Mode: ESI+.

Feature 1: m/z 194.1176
85.0286:2[C4H5O2+] 88.0394:8[C3H6NO2+] 121.0887:7[C8H11N+•] 127.0391:1 135.0441:2[C8H7O2+ (loss of C3H9N)] 162.0914:3[C10H12NO+ (loss of CH4O)] 170.9730:2 176.0699:2 176.1069:2[C11H14NO+ (loss of H2O)] 194.1177:100[C11H16NO2+ (precursor)]
Call: The ion is C11H16NO2+. Elutes at 86 s.

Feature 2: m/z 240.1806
85.0286:13[C4H5O2+] 89.0599:45[C4H9O2+] 99.0442:54[C5H7O2+] 111.0441:13[C6H7O2+] 127.0392:12 133.0860:29 159.0654:24 173.0813:13 195.1231:100[C8H19O5+ (loss of C2H7N)] 222.0759:11
Call: C10H26NO5+; most likely C10H22O5 as [M+NH4]+. No structure assigned. Elutes at 91 s.

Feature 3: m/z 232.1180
98.0601:44[C5H8NO+] 102.0551:34[C4H8NO2+] 126.0550:53[C6H8NO2+] 138.0550:100[C7H8NO2+ (loss of C3H10O3)] 140.0707:57[C7H10NO2+ (loss of C3H8O3)] 154.0501:48[C7H8NO3+ (loss of C3H10O2)] 154.0863:85[C8H12NO2+ (loss of C2H6O3)] 172.0969:89[C8H14NO3+ (loss of C2H4O2)] 182.0813:36[C9H12NO3+ (loss of CH6O2)] 214.1077:42[C10H16NO4+ (loss of H2O)]
Call: The ion is C10H18NO5+. Elutes at 88 s.

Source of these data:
Instrument: Q Exactive
Study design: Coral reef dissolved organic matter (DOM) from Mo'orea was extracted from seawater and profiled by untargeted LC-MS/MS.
Sample: run type: standard; method: Q Exactive LC-MS/MS, PPL extract
Dataset: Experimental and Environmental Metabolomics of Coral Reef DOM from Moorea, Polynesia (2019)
